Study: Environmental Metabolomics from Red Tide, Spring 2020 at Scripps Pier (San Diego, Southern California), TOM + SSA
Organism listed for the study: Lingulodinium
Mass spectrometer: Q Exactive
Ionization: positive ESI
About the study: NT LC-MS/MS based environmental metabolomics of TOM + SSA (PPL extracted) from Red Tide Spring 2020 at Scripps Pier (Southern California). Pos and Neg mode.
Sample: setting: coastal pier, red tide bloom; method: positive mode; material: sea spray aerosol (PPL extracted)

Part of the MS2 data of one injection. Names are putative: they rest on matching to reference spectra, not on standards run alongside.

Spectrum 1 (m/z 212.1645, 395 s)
strong (>30%): 81.071 [C6H9+] 83.086 [C6H11+] 93.070 [C7H9+] 149.133 [C11H17+ (loss of CH5NO2)] 166.159 [C11H20N+ (loss of CH2O2)] 212.164 [C12H22NO2+ (precursor)]
medium (5-30%): 79.055 [C6H7+] 95.086 [C7H11+] 97.065 [C6H9O+] 97.102 [C7H13+] 100.076 [C5H10NO+] 107.086 [C8H11+] 109.102 [C8H13+] 110.097 [C7H12N+] 111.081 [C7H11O+] 114.092 [C6H12NO+ (loss of C6H10O)] 121.101 123.117 [C9H15+ (loss of C3H7NO2)] 135.117 [C10H15+ (loss of C2H7NO2)] 159.117 [C12H15+ (loss of 2 H2O + NH3)] 167.143 [C11H19O+ (loss of CH3NO)] 170.126 177.127 [C12H17O+ (loss of H2O + NH3)] 184.170 [C11H22NO+ (loss of CO)] 194.127 194.154 [C12H20NO+ (loss of H2O)]
weak (<5%): 83.050 85.065 [C5H9O+] 86.061 [C4H8NO+] 91.055 [C7H7+] 96.081 [C6H10N+] 124.112 [C8H14N+ (loss of C4H8O2)] 128.107 [C7H14NO+ (loss of C5H8O)] 133.101 166.130 195.138 [C12H19O2+ (loss of NH3)]
-> The ion is C12H22NO2+. Confidence 1.00.

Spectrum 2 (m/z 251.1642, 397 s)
strong (>30%): 95.086 [C7H11+] 107.086 [C8H11+] 119.086 [C9H11+] 123.081 133.101 145.101 [C11H13+] 147.117 [C11H15+] 173.133 [C13H17+ (loss of C2H6O3)] 193.122 [C12H17O2+ (loss of C3H6O)] 215.143 [C15H19O+ (loss of 2 H2O)] 233.118 233.154 [C15H21O2+ (loss of H2O)] 251.163 [C15H23O3+ (precursor)]
medium (5-30%): 81.070 [C6H9+] 93.070 [C7H9+] 95.050 [C6H7O+] 99.045 105.070 [C8H9+] 109.065 [C7H9O+] 109.102 [C8H13+] 121.065 [C8H9O+] 121.101 131.086 [C10H11+] 135.081 137.096 149.096 [C10H13O+] 159.117 [C12H15+ (loss of C3H8O3)] 163.112 [C11H15O+ (loss of C4H8O2)] 175.112 [C12H15O+ (loss of C3H8O2)] 177.091 [C11H13O2+ (loss of C4H10O)] 187.148 [C14H19+ (loss of CH2O2 + H2O)] 191.107 [C12H15O2+ (loss of C3H8O)] 191.143 [C13H19O+ (loss of C2H4O2)] 205.122 [C13H17O2+ (loss of C2H6O)] 205.159 [C14H21O+ (loss of CH2O2)] 233.081
-> Level 3: related to the [M+H-H2O]+ ion of artemisinin, CC1CCC2C(C)C(=O)OC3OC4(C)CCC1C32OO4, with +H2 -O (-13.9793 Da). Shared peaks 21, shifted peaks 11. That gives C15H23O3+. The link is tentative.

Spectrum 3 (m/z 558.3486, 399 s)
strong (>30%): 215.128 [C11H19O4+]
medium (5-30%): 89.060 [C4H9O2+] 97.102 [C7H13+] 125.096 [C8H13O+] 133.086 259.154 [C13H23O5+] 303.180 [C15H27O6+] 523.312 [C25H47O11+ (loss of H2O + NH3)]
weak (<5%): 79.055 83.086 99.045 107.086 171.102 177.112 189.112 197.117 241.143 347.206 391.232 435.258 479.285
-> Likely formula C25H48O12 ([M+NH4]+, ion C25H52NO12+). Confidence 1.00.
Structure candidates for C25H48O12 [M+NH4]+, most likely first: O=C(O)CCCCCCCC(=O)OCCOCCOCCOCCOCCOCCOCCOCCO (in silico), p=0.13 | O=C(CCCCCCCC(=O)OCCOCCOCCOCCO)OCCOCCOCCOCCO (in silico), p=0.09 | other, p=0.78

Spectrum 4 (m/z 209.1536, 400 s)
strong (>30%): 93.070 [C7H9+] 107.086 [C8H11+] 109.102 [C8H13+] 121.101 149.133 [C11H17+ (loss of C2H4O2)] 151.112 [C10H15O+ (loss of C3H6O)] 191.143 [C13H19O+ (loss of H2O)]
medium (5-30%): 79.055 [C6H7+] 81.070 [C6H9+] 83.050 [C5H7O+] 85.065 [C5H9O+] 91.055 [C7H7+] 95.050 [C6H7O+] 95.086 [C7H11+] 97.065 [C6H9O+] 99.045 [C5H7O2+] 105.070 [C8H9+] 109.065 [C7H9O+] 119.086 [C9H11+ (loss of C4H10O2)] 121.065 [C8H9O+ (loss of C5H12O)] 123.081 125.096 [C8H13O+ (loss of C5H8O)] 131.086 [C10H11+ (loss of C3H10O2)] 133.101 135.081 135.117 [C10H15+ (loss of C3H6O2)] 145.101 [C11H13+ (loss of C2H8O2)] 147.117 [C11H15+ (loss of C2H6O2)] 149.096 [C10H13O+ (loss of C3H8O)] 151.076 [C9H11O2+ (loss of C4H10)] 153.091 [C9H13O2+ (loss of C4H8)] 163.112 [C11H15O+ (loss of C2H6O)] 163.148 [C12H19+ (loss of CH2O2)] 173.133 [C13H17+ (loss of 2 H2O)] 191.107 209.152 [C13H21O2+ (precursor)]
-> The ion is C13H21O2+. Confidence 1.00.

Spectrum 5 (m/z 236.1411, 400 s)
strong (>30%): 136.052 [C6H11KN+] 142.123 [C8H16NO+ (loss of C4H7K)] 236.141 [C12H23KNO+ (precursor)]
medium (5-30%): 96.022 [C3H7KN+] 123.117 [C9H15+]
weak (<5%): 81.070 85.065 159.080 180.079 218.190
-> The ion is C12H23KNO+. This ion alone may not settle the call. Confidence 0.97.

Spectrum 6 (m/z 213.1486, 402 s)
strong (>30%): 107.086 [C8H11+] 109.102 [C8H13+] 121.101 135.117 [C10H15+ (loss of C2H6O3)] 137.096 149.133 153.055 177.127 [C12H17O+ (loss of 2 H2O)] 195.138 [C12H19O2+ (loss of H2O)]
medium (5-30%): 79.055 [C6H7+] 81.070 [C6H9+] 83.086 [C6H11+] 85.065 [C5H9O+] 93.070 [C7H9+] 95.050 [C6H7O+] 95.086 [C7H11+] 97.065 [C6H9O+] 99.045 [C5H7O2+] 109.065 [C7H9O+] 111.081 [C7H11O+] 113.060 [C6H9O2+] 119.086 123.081 125.096 [C8H13O+ (loss of C4H8O2)] 135.081 139.003 139.075 [C8H11O2+ (loss of C4H10O)] 149.096 [C10H13O+ (loss of C2H8O2)] 153.091 [C9H13O2+ (loss of C3H8O)] 153.128 [C10H17O+ (loss of C2H4O2)] 159.117 167.107 [C10H15O2+ (loss of C2H6O)] 167.143 177.092 195.102 213.146
-> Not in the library, but it fragments like 5-Dodecanolide (CCCCCCCC1CCCC(=O)O1) offset by +13.9793 = +O -H2. 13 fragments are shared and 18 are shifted. Ion C12H21O3+, neutral C12H20O3. The formula is firmer than the structure.

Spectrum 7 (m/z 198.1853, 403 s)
strong (>30%): 81.071 [C6H9+] 83.086 [C6H11+] 95.086 [C7H11+] 97.065 [C6H9O+] 97.102 [C7H13+] 107.086 [C8H11+ (loss of C4H13NO)] 114.055 121.101 163.148 [C12H19+ (loss of H2O + NH3)] 181.159 [C12H21O+ (loss of NH3)] 198.185 [C12H24NO+ (precursor)]
medium (5-30%): 83.050 [C5H7O+] 85.065 [C5H9O+] 86.061 [C4H8NO+] 91.055 [C7H7+] 93.070 [C7H9+] 96.089 97.029 100.076 [C5H10NO+ (loss of C7H14)] 109.102 [C8H13+ (loss of C4H11NO)] 110.105 111.081 [C7H11O+ (loss of C5H13N)] 114.092 [C6H12NO+ (loss of C6H12)] 120.089 123.117 [C9H15+ (loss of C3H9NO)] 124.048 125.096 [C8H13O+ (loss of C4H11N)] 128.107 [C7H14NO+ (loss of C5H10)] 134.105 135.117 [C10H15+ (loss of C2H9NO)] 138.100 139.112 [C9H15O+ (loss of C3H9N)] 152.116 162.136 180.111 180.147
-> The ion is C12H24NO+. Confidence 1.00.

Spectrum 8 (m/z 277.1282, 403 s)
strong (>30%): 157.050 [C7H9O4+]
medium (5-30%): 105.019 [C3H5O4+] 129.018 [C5H5O4+] 133.050 [C5H9O4+]
weak (<5%): 87.008 [C3H3O3+] 95.050 111.008 [C5H3O3+] 115.039 [C5H7O3+] 139.003 157.015 185.044 203.091 [C9H15O5+ (loss of C3H6O2)]
-> Putatively Triethyl citrate (C12H20O7, [M+H]+): CCOC(=O)CC(O)(CC(=O)OCC)C(=O)OCC No standard was run, so an isomer is possible.
